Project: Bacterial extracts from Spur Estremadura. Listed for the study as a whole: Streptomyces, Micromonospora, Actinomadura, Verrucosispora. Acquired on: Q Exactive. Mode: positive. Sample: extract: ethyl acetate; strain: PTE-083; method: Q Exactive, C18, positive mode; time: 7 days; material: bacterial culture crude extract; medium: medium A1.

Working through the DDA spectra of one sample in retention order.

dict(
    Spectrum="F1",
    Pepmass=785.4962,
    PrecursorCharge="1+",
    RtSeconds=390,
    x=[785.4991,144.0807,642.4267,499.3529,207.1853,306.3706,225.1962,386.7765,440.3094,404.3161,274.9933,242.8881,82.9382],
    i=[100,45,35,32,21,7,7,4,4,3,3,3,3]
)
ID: No confident match or formula.

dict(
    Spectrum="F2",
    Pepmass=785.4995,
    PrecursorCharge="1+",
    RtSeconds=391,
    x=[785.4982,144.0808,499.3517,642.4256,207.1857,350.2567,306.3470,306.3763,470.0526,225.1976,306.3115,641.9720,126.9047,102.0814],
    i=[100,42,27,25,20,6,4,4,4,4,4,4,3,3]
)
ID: No confident match or formula.

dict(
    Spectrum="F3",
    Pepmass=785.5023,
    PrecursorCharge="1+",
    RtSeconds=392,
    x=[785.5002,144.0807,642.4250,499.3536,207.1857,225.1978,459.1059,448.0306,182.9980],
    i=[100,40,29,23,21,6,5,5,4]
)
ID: Unassigned.

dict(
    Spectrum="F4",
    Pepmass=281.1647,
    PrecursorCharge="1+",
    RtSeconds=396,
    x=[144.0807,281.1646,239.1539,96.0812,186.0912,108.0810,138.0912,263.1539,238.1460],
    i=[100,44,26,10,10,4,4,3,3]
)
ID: Tentative composition C18H21N2O+. Estimated probability 0.80.
Fragment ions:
- 96.0812 C6H10N+
- 108.0810 C7H10N+
- 144.0807 C10H10N+
- 186.0912 C12H12NO+
- 239.1539 C16H19N2+
- 281.1646 precursor

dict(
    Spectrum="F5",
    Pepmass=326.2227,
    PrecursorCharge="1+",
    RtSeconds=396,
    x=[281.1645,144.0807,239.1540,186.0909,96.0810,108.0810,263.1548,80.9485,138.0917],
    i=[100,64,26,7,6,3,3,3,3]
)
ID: Ion C20H28N3O+; neutral C20H27N3O, RDBE 9; structure open.
Fragment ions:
- 96.0810 C6H10N+
- 144.0807 C10H10N+
- 186.0909 C12H12NO+
- 239.1540 C16H19N2+
- 281.1645 C18H21N2O+

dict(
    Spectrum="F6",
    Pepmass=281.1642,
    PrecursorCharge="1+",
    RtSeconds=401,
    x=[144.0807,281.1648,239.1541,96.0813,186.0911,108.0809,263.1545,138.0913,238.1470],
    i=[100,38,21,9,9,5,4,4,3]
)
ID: Likely formula C18H20N2O ([M+H]+, ion C18H21N2O+). Estimated probability 0.75.
Fragment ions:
- 96.0813 C6H10N+
- 108.0809 C7H10N+
- 144.0807 C10H10N+
- 186.0911 C12H12NO+
- 239.1541 C16H19N2+
- 263.1545 C18H19N2+
- 281.1648 precursor

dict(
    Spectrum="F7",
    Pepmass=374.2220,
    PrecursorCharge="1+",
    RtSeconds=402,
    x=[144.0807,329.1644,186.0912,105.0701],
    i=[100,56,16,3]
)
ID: Likely formula C24H27N3O ([M+H]+, ion C24H28N3O+). Likely class: Indoles and derivatives. Estimated probability 0.96.
Fragment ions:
- 144.0807 C10H10N+
- 186.0912 C12H12NO+
- 329.1644 C22H21N2O+

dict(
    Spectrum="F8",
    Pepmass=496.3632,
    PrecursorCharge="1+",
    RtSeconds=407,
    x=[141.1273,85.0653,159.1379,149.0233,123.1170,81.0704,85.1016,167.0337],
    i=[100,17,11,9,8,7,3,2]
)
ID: Tentative composition C28H50NO6+. Estimated probability 0.72.
Fragment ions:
- 81.0704 C6H9+
- 85.0653 C5H9O+
- 123.1170 C9H15+
- 141.1273 C9H17O+
- 149.0233 C8H5O3+
- 159.1379 C9H19O2+

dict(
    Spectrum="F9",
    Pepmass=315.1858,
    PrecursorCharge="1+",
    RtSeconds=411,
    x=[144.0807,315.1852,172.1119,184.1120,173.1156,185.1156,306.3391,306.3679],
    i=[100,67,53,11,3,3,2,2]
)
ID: Composition C22H23N2+; not identified further. Estimated probability 0.99.
Fragment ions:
- 144.0807 C10H10N+
- 172.1119 C12H14N+
- 184.1120 C13H14N+
- 315.1852 precursor

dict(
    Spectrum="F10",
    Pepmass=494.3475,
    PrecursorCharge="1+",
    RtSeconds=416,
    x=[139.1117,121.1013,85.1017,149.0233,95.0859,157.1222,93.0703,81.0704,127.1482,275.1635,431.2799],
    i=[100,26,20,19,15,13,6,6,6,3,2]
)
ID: Composition C28H48NO6+; not identified further. Estimated probability 0.98.
Fragment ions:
- 81.0704 C6H9+
- 85.1017 C6H13+
- 93.0703 C7H9+
- 95.0859 C7H11+
- 121.1013 C9H13+
- 127.1482 C9H19+
- 139.1117 C9H15O+
- 149.0233 C8H5O3+
- 157.1222 C9H17O2+

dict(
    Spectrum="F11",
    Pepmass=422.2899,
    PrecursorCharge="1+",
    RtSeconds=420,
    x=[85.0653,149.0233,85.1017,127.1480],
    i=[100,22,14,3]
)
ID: Tentative composition C24H40NO5+. Estimated probability 0.80.
Fragment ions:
- 85.0653 C5H9O+
- 85.1017 C6H13+
- 149.0233 C8H5O3+

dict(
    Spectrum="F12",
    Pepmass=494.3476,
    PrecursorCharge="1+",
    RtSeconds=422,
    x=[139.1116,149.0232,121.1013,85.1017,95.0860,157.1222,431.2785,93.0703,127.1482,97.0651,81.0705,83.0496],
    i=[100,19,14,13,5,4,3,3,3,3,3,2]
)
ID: Composition C28H48NO6+; not identified further. Estimated probability 0.98.
Fragment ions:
- 85.1017 C6H13+
- 95.0860 C7H11+
- 121.1013 C9H13+
- 139.1116 C9H15O+
- 149.0232 C8H5O3+
